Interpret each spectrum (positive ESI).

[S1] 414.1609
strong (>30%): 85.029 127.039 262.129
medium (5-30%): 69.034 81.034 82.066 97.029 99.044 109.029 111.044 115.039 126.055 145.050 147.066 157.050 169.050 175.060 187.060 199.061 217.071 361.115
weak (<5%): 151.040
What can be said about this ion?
Composition C15H28NO12+; not identified further. Elutes at 22 s.
Fragment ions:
- 69.034 C4H5O+
- 81.034 C5H5O+
- 85.029 C4H5O2+
- 97.029 C5H5O2+
- 99.044 C5H7O2+
- 109.029 C6H5O2+
- 111.044 C6H7O2+
- 115.039 C5H7O3+
- 127.039 C6H7O3+
- 145.050 C6H9O4+
- 147.066 C6H11O4+
- 151.040 C8H7O3+
- 157.050 C7H9O4+
- 169.050 C8H9O4+
- 175.060 C7H11O5+
- 187.060 C8H11O5+
- 199.061 C9H11O5+
- 217.071 C9H13O6+
- 262.129 C11H20NO6+
- 361.115 C15H21O10+ (2 H2O + NH3 lost)

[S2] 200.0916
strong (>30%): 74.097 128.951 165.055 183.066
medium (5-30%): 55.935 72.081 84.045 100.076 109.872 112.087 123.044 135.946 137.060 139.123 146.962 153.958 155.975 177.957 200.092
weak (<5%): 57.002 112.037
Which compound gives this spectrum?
Composition C9H14NO4+; not identified further. Elutes at 43 s.
Fragment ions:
- 123.044 C7H7O2+ (C2H7NO2 lost)
- 137.060 C8H9O2+ (CH5NO2 lost)
- 165.055 C9H9O3+ (H2O + NH3 lost)
- 183.066 C9H11O4+ (NH3 lost)
- 200.092 C9H14NO4+ precursor

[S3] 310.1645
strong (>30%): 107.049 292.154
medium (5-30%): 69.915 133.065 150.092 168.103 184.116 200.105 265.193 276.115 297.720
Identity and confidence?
Ion formula probably C16H24NO5+. Elutes at 152 s.
Fragment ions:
- 107.049 C7H7O+
- 133.065 C9H9O+
- 150.092 C9H12NO+
- 168.103 C9H14NO2+
- 292.154 C16H22NO4+ (H2O lost)

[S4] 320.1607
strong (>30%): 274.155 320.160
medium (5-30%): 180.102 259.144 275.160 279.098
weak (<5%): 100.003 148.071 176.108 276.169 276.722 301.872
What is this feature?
Likely formula C16H21N3O4 ([M+H]+, ion C16H22N3O4+). Elutes at 147 s.
Fragment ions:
- 100.003 C3H2NO3+
- 148.071 C4H10N3O3+
- 176.108 C11H14NO+
- 180.102 C10H14NO2+
- 259.144 C15H19N2O2+ (CH3NO2 lost)
- 274.155 C15H20N3O2+ (CH2O2 lost)
- 320.160 C16H22N3O4+ precursor

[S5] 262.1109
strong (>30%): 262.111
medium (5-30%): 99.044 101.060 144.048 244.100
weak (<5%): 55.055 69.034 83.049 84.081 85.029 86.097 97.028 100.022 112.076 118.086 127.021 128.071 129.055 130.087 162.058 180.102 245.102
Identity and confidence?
Ion formula probably C11H20NO4S+. Elutes at 23 s.
Fragment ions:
- 55.055 C4H7+
- 69.034 C4H5O+
- 83.049 C5H7O+
- 84.081 C5H10N+
- 85.029 C4H5O2+
- 86.097 C5H12N+
- 97.028 C5H5O2+
- 99.044 C5H7O2+
- 100.022 C4H6NS+
- 101.060 C5H9O2+
- 112.076 C6H10NO+
- 118.086 C5H12NO2+
- 127.021 C6H7OS+
- 128.071 C6H10NO2+
- 129.055 C6H9O3+
- 130.087 C6H12NO2+
- 144.048 C6H10NOS+
- 162.058 C6H12NO2S+
- 180.102 C10H14NO2+ (CH6O2S lost)
- 244.100 C11H18NO3S+ (H2O lost)
- 262.111 C11H20NO4S+ precursor

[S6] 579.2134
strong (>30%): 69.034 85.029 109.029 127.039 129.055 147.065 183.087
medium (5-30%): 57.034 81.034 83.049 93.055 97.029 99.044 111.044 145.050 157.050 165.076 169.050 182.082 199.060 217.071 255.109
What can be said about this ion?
Likely formula C21H38O18 ([M+H]+, ion C21H39O18+). Elutes at 25 s.
Fragment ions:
- 57.034 C3H5O+
- 69.034 C4H5O+
- 81.034 C5H5O+
- 83.049 C5H7O+
- 85.029 C4H5O2+
- 93.055 C3H9O3+
- 97.029 C5H5O2+
- 99.044 C5H7O2+
- 109.029 C6H5O2+
- 111.044 C6H7O2+
- 127.039 C6H7O3+
- 129.055 C6H9O3+
- 145.050 C6H9O4+
- 147.065 C6H11O4+
- 157.050 C7H9O4+
- 165.076 C6H13O5+
- 169.050 C8H9O4+
- 183.087 C6H15O6+
- 199.060 C9H11O5+
- 217.071 C9H13O6+
- 255.109 C9H19O8+

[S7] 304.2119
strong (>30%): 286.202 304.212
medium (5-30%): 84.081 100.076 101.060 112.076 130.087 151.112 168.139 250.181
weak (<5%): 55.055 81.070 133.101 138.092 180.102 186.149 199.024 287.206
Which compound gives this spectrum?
Likely formula C15H29NO5 ([M+H]+, ion C15H30NO5+). Elutes at 160 s.
Fragment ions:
- 55.055 C4H7+
- 81.070 C6H9+
- 84.081 C5H10N+
- 100.076 C5H10NO+
- 101.060 C5H9O2+
- 112.076 C6H10NO+
- 130.087 C6H12NO2+
- 133.101 C10H13+
- 138.092 C8H12NO+
- 151.112 C10H15O+
- 168.139 C10H18NO+
- 186.149 C10H20NO2+
- 250.181 C15H24NO2+ (3 H2O lost)
- 286.202 C15H28NO4+ (H2O lost)
- 304.212 C15H30NO5+ precursor

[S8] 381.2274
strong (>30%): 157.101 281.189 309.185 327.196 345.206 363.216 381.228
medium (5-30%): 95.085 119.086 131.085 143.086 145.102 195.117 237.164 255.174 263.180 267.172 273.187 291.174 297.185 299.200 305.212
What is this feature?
Composition C21H33O6+; not identified further. Elutes at 119 s.
Fragment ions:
- 95.085 C7H11+
- 119.086 C9H11+
- 131.085 C10H11+
- 143.086 C11H11+
- 145.102 C11H13+
- 157.101 C12H13+
- 195.117 C15H15+
- 237.164 C18H21+
- 255.174 C18H23O+
- 263.180 C20H23+
- 281.189 C20H25O+
- 291.174 C21H23O+ (H10O5 lost)
- 297.185 C20H25O2+ (CH8O4 lost)
- 299.200 C20H27O2+ (CH6O4 lost)
- 305.212 C19H29O3+ (C2H4O3 lost)
- 309.185 C21H25O2+ (H8O4 lost)
- 327.196 C21H27O3+ (3 H2O lost)
- 345.206 C21H29O4+ (2 H2O lost)
- 363.216 C21H31O5+ (H2O lost)
- 381.228 C21H33O6+ precursor

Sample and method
Species: Rattus norvegicus
Instrument: Q Exactive
Preparation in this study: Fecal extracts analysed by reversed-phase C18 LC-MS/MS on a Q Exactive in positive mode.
Setting: normal light-dark cycle
Material: feces
Treatment: prebiotic diet
Study: ONR Primary - Rat - fecal
